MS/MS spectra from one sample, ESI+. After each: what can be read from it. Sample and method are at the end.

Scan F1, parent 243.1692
86.096	2
95.049	2
96.081	6	C6H10N+
111.091	2
112.075	9	C6H10NO+
113.107	4
114.091	37	C6H12NO+
115.075	3
130.086	2
132.101	3
156.102	1
196.132	1
207.148	17	C12H19N2O+ (loss of 2 H2O)
208.132	2
225.159	100	C12H21N2O2+ (loss of H2O)
226.143	6	C12H20NO3+ (loss of NH3)
243.169	36	C12H23N2O3+ precursor
Annotation: Ion formula C12H23N2O3+; adduct and structure open. It comes off at 1.3 min.

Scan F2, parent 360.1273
161.059	8	C10H9O2+
163.075	18	C10H11O2+
189.091	13	C12H13O2+
191.070	15	C11H11O3+
205.086	15	C12H13O3+
215.069	8	C13H11O3+
217.086	9
219.064	18	C12H11O4+
233.080	21	C13H13O4+
237.075	14	C12H13O5+
251.090	18	C13H15O5+
261.074	29	C14H13O5+ (loss of CH9NO4)
261.110	15
263.090	13	C14H15O5+ (loss of CH7NO4)
265.070	14	C13H13O6+ (loss of C2H9NO3)
279.085	50	C14H15O6+ (loss of CH7NO3)
279.118	8
283.079	16	C13H15O7+ (loss of C2H7NO2)
289.105	14
297.095	39	C14H17O7+ (loss of CH5NO2)
307.079	43	C15H15O7+ (loss of 2 H2O + NH3)
307.116	26
325.055	10
325.090	100	C15H17O8+ (loss of H2O + NH3)
325.126	31
343.064	8
343.101	54	C15H19O9+ (loss of NH3)
343.138	9
Annotation: Ion C15H22NO9+, likely [M+NH4]+ of C15H18O9; structure open. It comes off at 2.0 min.

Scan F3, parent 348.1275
109.065	12	C7H9O+
165.054	13	C9H9O3+
179.069	22	C10H11O3+
191.068	9
193.085	10	C11H13O3+
195.064	10	C10H11O4+
203.069	9	C12H11O3+
205.085	9	C12H13O3+
207.064	10	C11H11O4+
225.076	11	C11H13O5+
239.091	23	C12H15O5+
249.075	27	C13H13O5+ (loss of CH9NO4)
249.111	10
253.034	10	C11H9O7+ (loss of C3H13NO2)
253.069	10	C12H13O6+ (loss of C2H9NO3)
267.049	12	C12H11O7+ (loss of C2H11NO2)
267.085	46	C13H15O6+ (loss of CH7NO3)
277.069	23	C14H13O6+ (loss of H9NO3)
285.061	11
285.095	37	C13H17O7+ (loss of CH5NO2)
295.081	46	C14H15O7+ (loss of 2 H2O + NH3)
295.116	24
302.079	19
313.053	32
313.090	100	C14H17O8+ (loss of H2O + NH3)
313.125	15
331.063	21
331.101	37	C14H19O9+ (loss of NH3)
Annotation: Ion C14H22NO9+, likely [M+NH4]+ of C14H18O9; structure open. It comes off at 1.2 min.

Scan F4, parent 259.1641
79.054	3
82.065	3
83.049	1
86.060	1
96.080	10	C6H10N+
98.096	1
110.059	4
111.044	7	C6H7O2+
114.091	41	C6H12NO+
126.090	1
128.070	10	C6H10NO2+
146.080	21	C6H12NO3+
151.050	1
153.054	2
206.117	6	C12H16NO2+ (loss of 2 H2O + NH3)
223.143	10	C12H19N2O2+ (loss of 2 H2O)
224.127	19	C12H18NO3+ (loss of H2O + NH3)
241.154	100	C12H21N2O3+ (loss of H2O)
242.082	1
242.138	24	C12H20NO4+ (loss of NH3)
259.164	72	C12H23N2O4+ precursor
Annotation: Ion C12H23N2O4+, likely [M+H]+ of C12H22N2O4; structure open. It comes off at 1.2 min.

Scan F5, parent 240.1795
89.059	41	C4H9O2+
107.070	2
128.070	1
133.085	24
151.096	4	C6H15O4+ (loss of C4H11NO)
177.111	6	C8H17O4+ (loss of C2H9NO)
180.064	1
180.101	1
182.116	3
194.080	1
195.122	100	C8H19O5+ (loss of C2H7N)
205.050	1
208.060	2
217.928	1
222.075	4
222.111	2
222.147	1
Annotation: Ion C10H26NO5+, likely [M+NH4]+ of C10H22O5; structure open. It comes off at 1.3 min.
Ranked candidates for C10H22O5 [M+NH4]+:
3,6,9,12-Tetraoxatetradecan-1-ol, CCOCCOCCOCCOCCO (43%)
none of these (57%)

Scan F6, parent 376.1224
100.112	27
127.039	8	C6H7O3+
153.054	9	C8H9O3+
203.069	10	C12H11O3+
205.086	12	C12H13O3+
207.064	12	C11H11O4+
223.059	8	C11H11O5+
231.064	9	C13H11O4+
233.080	12	C13H13O4+
235.060	10	C12H11O5+
249.075	25	C13H13O5+
267.085	12	C13H15O6+
277.069	29	C14H13O6+ (loss of CH9NO4)
281.064	8	C13H13O7+ (loss of C2H9NO3)
295.045	12
295.079	47	C14H15O7+ (loss of CH7NO3)
295.112	9
305.065	20	C15H13O7+ (loss of H9NO3)
305.100	10
313.090	35	C14H17O8+ (loss of CH5NO2)
323.038	11
323.074	49	C15H15O8+ (loss of 2 H2O + NH3)
323.110	12
329.147	27
341.048	32
341.085	100	C15H17O9+ (loss of H2O + NH3)
341.119	9
359.094	29	C15H19O10+ (loss of NH3)
Annotation: Ion formula C15H22NO10+; adduct and structure open. It comes off at 1.1 min.

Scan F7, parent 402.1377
121.065	10	C8H9O+
159.079	11	C11H11O+
187.074	13	C12H11O2+
205.050	10
217.049	12	C12H9O4+
219.064	12	C12H11O4+
233.079	22	C13H13O4+
243.101	11	C15H15O3+
249.076	10	C13H13O5+
261.075	11	C14H13O5+
277.070	10	C14H13O6+
279.084	23	C14H15O6+
293.065	12	C14H13O7+
293.100	31	C15H17O6+
303.085	33	C16H15O6+ (loss of CH9NO4)
321.060	12	C15H13O8+ (loss of C2H11NO2)
321.095	46	C16H17O7+ (loss of CH7NO3)
331.080	19	C17H15O7+ (loss of H9NO3)
331.115	12
339.070	33	C15H15O9+ (loss of C2H9NO)
339.106	36	C16H19O8+ (loss of CH5NO2)
349.090	55	C17H17O8+ (loss of 2 H2O + NH3)
349.129	22
367.060	41
367.102	100	C17H19O9+ (loss of H2O + NH3)
385.074	26
385.114	58
402.132	27
Annotation: Ion C17H24NO10+, likely [M+NH4]+ of C17H20O10; structure open. It comes off at 2.0 min.

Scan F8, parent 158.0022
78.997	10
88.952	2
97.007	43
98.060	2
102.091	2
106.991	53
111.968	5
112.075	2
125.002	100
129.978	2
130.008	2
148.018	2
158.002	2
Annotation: No annotation. It comes off at 1.6 min.

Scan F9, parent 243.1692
95.049	2
96.080	5	C6H10N+
111.091	1
112.075	7	C6H10NO+
113.060	1
113.107	3
114.091	42	C6H12NO+
126.091	1
130.086	8	C6H12NO2+
157.097	1
196.132	1
207.148	15	C12H19N2O+ (loss of 2 H2O)
208.133	3
225.159	100	C12H21N2O2+ (loss of H2O)
226.143	16	C12H20NO3+ (loss of NH3)
243.169	34	C12H23N2O3+ precursor
Annotation: Ion formula C12H23N2O3+; adduct and structure open. It comes off at 1.8 min.

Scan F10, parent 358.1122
100.112	100
135.080	10	C9H11O+
161.060	9	C10H9O2+
177.054	9	C10H9O3+
191.070	8	C11H11O3+
203.068	9
205.085	11	C12H13O3+
215.069	9	C13H11O3+
217.049	9	C12H9O4+
217.086	12
231.065	9	C13H11O4+
233.079	10	C13H13O4+
249.074	25	C13H13O5+
259.059	13	C14H11O5+ (loss of CH9NO4)
259.095	11
277.070	35	C14H13O6+ (loss of CH7NO3)
287.053	9	C15H11O6+ (loss of H9NO3)
295.080	46	C14H15O7+ (loss of CH5NO2)
305.064	33	C15H13O7+ (loss of 2 H2O + NH3)
305.100	23
323.039	12
323.075	85	C15H15O8+ (loss of H2O + NH3)
323.112	40
340.103	10
340.143	12
341.051	11
341.086	71	C15H17O9+ (loss of NH3)
341.124	33
Annotation: Ion formula C15H20NO9+; adduct and structure open. It comes off at 1.2 min.

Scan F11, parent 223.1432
82.065	2
84.081	2
91.054	2
96.080	4
107.049	2
109.076	19	C6H9N2+
110.060	100	C6H8NO+
114.091	9	C6H12NO+
122.060	3
124.074	2
149.023	2
149.059	3
162.054	4
162.091	2
163.075	7	C10H11O2+ (loss of C2H8N2)
167.219	2
177.052	2
177.090	7	C11H13O2+ (loss of CH6N2)
178.122	9	C11H16NO+ (loss of CH3NO)
181.903	2
188.106	4	C12H14NO+ (loss of H2O + NH3)
194.117	8	C11H16NO2+ (loss of CH3N)
195.099	3
199.993	2
205.062	3
205.098	13
206.117	29	C12H16NO2+ (loss of NH3)
223.143	64	C12H19N2O2+ precursor
Annotation: Ion formula C12H19N2O2+; adduct and structure open. It comes off at 2.0 min.

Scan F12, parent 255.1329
83.049	2	C5H7O+
98.060	2	C5H8NO+
99.044	5	C5H7O2+
110.060	28	C6H8NO+
111.044	32	C6H7O2+
127.086	7	C6H11N2O+
128.069	9	C6H10NO2+
130.158	8
139.086	2	C7H11N2O+
149.060	2	C9H9O2+
165.091	2	C10H13O2+ (loss of C2H6N2O2)
166.086	2	C9H12NO2+ (loss of C3H7NO2)
167.069	3	C9H11O3+ (loss of C3H8N2O)
177.054	2	C10H9O3+ (loss of C2H10N2O)
191.069	3	C11H11O3+ (loss of CH8N2O)
192.063	3
195.062	2
208.096	6	C11H14NO3+ (loss of CH5NO)
209.128	6	C11H17N2O2+ (loss of CH2O2)
210.075	5	C10H12NO4+ (loss of C2H7N)
219.065	2
219.114	2
220.096	5	C12H14NO3+ (loss of H2O + NH3)
237.088	2
237.123	36	C12H17N2O3+ (loss of H2O)
238.070	2
238.107	10	C12H16NO4+ (loss of NH3)
255.134	100	C12H19N2O4+ precursor
Annotation: Ion formula C12H19N2O4+; adduct and structure open. It comes off at 1.2 min.

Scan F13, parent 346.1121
100.112	68
149.059	10	C9H9O2+
161.059	10	C10H9O2+
163.075	10	C10H11O2+
165.054	10	C9H9O3+
167.070	10	C9H11O3+
175.075	22	C11H11O2+
177.054	9	C10H9O3+
191.070	20	C11H11O3+
193.085	10	C11H13O3+
195.065	10	C10H11O4+
203.070	11	C12H11O3+
205.049	22	C11H9O4+
221.080	26	C12H13O4+
237.076	19	C12H13O5+
247.059	21	C13H11O5+ (loss of CH9NO4)
247.095	19
251.053	10	C12H11O6+ (loss of C2H9NO3)
265.069	47	C13H13O6+ (loss of CH7NO3)
265.106	27
283.080	43	C13H15O7+ (loss of CH5NO2)
293.064	47	C14H13O7+ (loss of 2 H2O + NH3)
293.101	28
311.039	15
311.075	100	C14H15O8+ (loss of H2O + NH3)
311.111	32
329.085	62	C14H17O9+ (loss of NH3)
329.122	22
Annotation: Ion formula C14H20NO9+; adduct and structure open. It comes off at 1.2 min.

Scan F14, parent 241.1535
79.054	2
82.065	1
83.049	5	C5H7O+
84.080	2
86.060	2
96.080	13	C6H10N+
97.064	1
99.044	1
109.075	6	C6H9N2+
110.060	90	C6H8NO+
111.043	43	C6H7O2+
113.107	4	C6H13N2+
114.091	53	C6H12NO+
115.075	1
122.059	2
126.091	2
127.086	1
128.070	8	C6H10NO2+
131.117	5	C6H15N2O+
178.122	8	C11H16NO+ (loss of CH5NO2)
188.106	6	C12H14NO+ (loss of 2 H2O + NH3)
194.117	9	C11H16NO2+ (loss of CH5NO)
196.132	4	C11H18NO2+ (loss of CH3NO)
206.117	51	C12H16NO2+ (loss of H2O + NH3)
212.127	3
223.143	76	C12H19N2O2+ (loss of H2O)
224.127	17	C12H18NO3+ (loss of NH3)
241.153	100	C12H21N2O3+ precursor
Annotation: Ion formula C12H21N2O3+; adduct and structure open. It comes off at 2.0 min.

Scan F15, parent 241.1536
82.065	3	C5H8N+
95.086	2	C7H11+
96.080	13	C6H10N+
110.060	3	C6H8NO+
111.043	8	C6H7O2+
112.075	10	C6H10NO+
114.091	19	C6H12NO+
121.064	2	C8H9O+
128.070	3	C6H10NO2+
153.054	2	C8H9O3+ (loss of C4H12N2)
154.085	2	C8H12NO2+ (loss of C4H9NO)
163.039	2
165.055	2
177.054	2
177.090	4	C11H13O2+ (loss of CH8N2O)
181.048	3
181.084	3	C10H13O3+ (loss of C2H8N2)
181.903	2
196.097	3	C10H14NO3+ (loss of C2H7N)
196.125	3
197.070	6
199.090	2
205.132	2	C12H17N2O+ (loss of 2 H2O)
206.117	3	C12H16NO2+ (loss of H2O + NH3)
223.107	10
223.143	27	C12H19N2O2+ (loss of H2O)
224.127	19	C12H18NO3+ (loss of NH3)
241.154	100	C12H21N2O3+ precursor
Annotation: Ion formula C12H21N2O3+; adduct and structure open. It comes off at 1.2 min.

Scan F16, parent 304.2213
79.054	1
96.080	3
111.044	3
114.091	17	C6H12NO+
128.070	6	C6H10NO2+
146.081	10	C6H12NO3+
149.059	1
163.075	2
191.068	1
205.085	1
206.117	3
223.095	1
223.143	8	C12H19N2O2+ (loss of C2H11NO2)
224.128	8
233.079	1
241.069	2
241.154	81	C12H21N2O3+ (loss of C2H9NO)
242.137	12
251.090	3
259.164	100	C12H23N2O4+ (loss of C2H7N)
269.065	4
269.100	6
287.077	2
287.109	5
Annotation: Ion C14H30N3O4+, likely [M+NH4]+ of C14H26N2O4; structure open. It comes off at 1.3 min.

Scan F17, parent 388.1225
100.112	36
217.049	9
217.085	11	C13H13O3+
219.064	19	C12H11O4+
228.082	11
243.099	9
245.079	19	C14H13O4+
247.058	9	C13H11O5+
261.074	27	C14H13O5+
265.070	9	C13H13O6+
279.085	24	C14H15O6+
289.070	22	C15H13O6+ (loss of CH9NO4)
289.105	11
307.045	15	C14H11O8+ (loss of C2H11NO2)
307.079	52	C15H15O7+ (loss of CH7NO3)
307.114	18
317.064	20	C16H13O7+ (loss of H9NO3)
317.101	11
321.023	10
325.053	22	C14H13O9+ (loss of C2H9NO)
325.091	51	C15H17O8+ (loss of CH5NO2)
335.074	55	C16H15O8+ (loss of 2 H2O + NH3)
335.112	29
353.048	38
353.085	100	C16H17O9+ (loss of H2O + NH3)
353.122	17
371.058	18
371.097	44	C16H19O10+ (loss of NH3)
Annotation: Ion formula C16H22NO10+; adduct and structure open. It comes off at 1.2 min.

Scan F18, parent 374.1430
163.075	13	C10H11O2+
175.074	11	C11H11O2+
177.053	11	C10H9O3+
177.091	12	C11H13O2+
179.069	12	C10H11O3+
189.090	26	C12H13O2+
191.069	12	C11H11O3+
221.079	13	C12H13O4+
229.085	13	C14H13O3+
233.080	24	C13H13O4+
247.095	35	C14H15O4+
251.053	11
259.096	12	C15H15O4+
261.073	12
275.090	48	C15H15O5+ (loss of CH9NO4)
293.064	40	C14H13O7+ (loss of C2H11NO2)
293.100	47	C15H17O6+ (loss of CH7NO3)
303.085	12	C16H15O6+ (loss of H9NO3)
311.074	40	C14H15O8+ (loss of C2H9NO)
311.110	41	C15H19O7+ (loss of CH5NO2)
321.058	24
321.095	58	C16H17O7+ (loss of 2 H2O + NH3)
321.128	15
339.069	76
339.106	100	C16H19O8+ (loss of H2O + NH3)
339.141	11
357.078	60
357.111	40
Annotation: Ion C16H24NO9+, likely [M+NH4]+ of C16H20O9; structure open. It comes off at 2.0 min.

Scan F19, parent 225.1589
81.070	3	C6H9+
94.065	2
96.080	7	C6H10N+
98.096	23	C6H12N+
101.950	2
112.075	2	C6H10NO+
114.091	45	C6H12NO+
134.019	2
137.059	3	C8H9O2+ (loss of C4H12N2)
151.074	2	C9H11O2+ (loss of C3H10N2)
157.097	2
161.059	2
164.106	2	C10H14NO+ (loss of C2H7NO)
165.053	2
165.065	3
165.090	2
175.086	2
179.069	6
181.132	2
190.957	2
207.077	2
207.112	10
207.148	16	C12H19N2O+ (loss of H2O)
214.993	2
225.159	100	C12H21N2O2+ precursor
Annotation: Ion formula C12H21N2O2+; adduct and structure open. It comes off at 1.9 min.

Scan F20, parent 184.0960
82.065	1
90.947	1
91.948	1
96.080	2	C6H10N+ (loss of C3H4O3)
110.060	1
113.963	4
114.965	3
122.096	12	C8H12N+ (loss of CH2O3)
123.080	3	C8H11O+ (loss of CH3NO2)
124.039	1
124.075	21	C7H10NO+ (loss of C2H4O2)
125.059	2	C7H9O2+ (loss of C2H5NO)
125.083	1
131.973	2
132.976	2
138.054	1
138.091	18	C8H12NO+ (loss of CH2O2)
138.127	4
139.061	1
141.101	2
142.085	2	C7H12NO2+ (loss of C2H2O)
148.075	3	C9H10NO+ (loss of 2 H2O)
156.137	2
159.968	1
166.048	1
166.085	12	C9H12NO2+ (loss of H2O)
166.121	3
184.096	100	C9H14NO3+ precursor
Annotation: Ion C9H14NO3+, likely [M+H]+ of C9H13NO3; structure open. It comes off at 1.1 min.

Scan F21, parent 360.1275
149.059	25	C9H9O2+
163.075	10	C10H11O2+
175.075	11	C11H11O2+
189.091	10	C12H13O2+
191.070	22	C11H11O3+
205.050	10
217.085	21	C13H13O3+
219.065	24	C12H11O4+
233.080	33	C13H13O4+
235.096	11	C13H15O4+
237.075	20	C12H13O5+
251.090	24	C13H15O5+
261.074	29	C14H13O5+ (loss of CH9NO4)
261.111	9
265.069	11	C13H13O6+ (loss of C2H9NO3)
279.085	52	C14H15O6+ (loss of CH7NO3)
289.068	20	C15H13O6+ (loss of H9NO3)
297.058	30
297.096	30	C14H17O7+ (loss of CH5NO2)
307.046	10
307.080	42	C15H15O7+ (loss of 2 H2O + NH3)
307.116	26
325.054	25
325.090	100	C15H17O8+ (loss of H2O + NH3)
325.128	22
343.063	23
343.101	44	C15H19O9+ (loss of NH3)
343.137	9
Annotation: Ion formula C15H22NO9+; adduct and structure open. It comes off at 1.3 min.

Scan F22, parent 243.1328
79.054	1
81.070	8	C6H9+
84.044	1
86.060	1
96.080	2
98.096	100	C6H12N+
100.039	2
100.112	5	C6H14N+
114.054	2
123.080	2
125.059	1
128.070	1
130.007	1
130.086	1
146.044	2
153.054	1
164.106	4	C10H14NO+ (loss of CH5NO3)
179.034	1
181.133	31	C10H17N2O+ (loss of CH2O3)
182.901	2
183.063	1
183.113	1
225.038	1
225.122	17	C11H17N2O3+ (loss of H2O)
225.158	1
226.107	5	C11H16NO4+ (loss of NH3)
226.144	2
243.134	44	C11H19N2O4+ precursor
Annotation: Ion formula C11H19N2O4+; adduct and structure open. It comes off at 1.1 min.

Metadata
Source given for the study: environmental samples
Acquired on: Q Exactive
Study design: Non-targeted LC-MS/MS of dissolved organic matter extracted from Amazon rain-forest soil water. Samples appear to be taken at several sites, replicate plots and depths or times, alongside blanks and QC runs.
Sample: method: C18 reverse phase, positive mode, Q Exactive; extract: solid phase extraction (PPL), methanol; setting: Amazon rain-forest soil; material: soil dissolved organic matter
Data set: Soil DOM
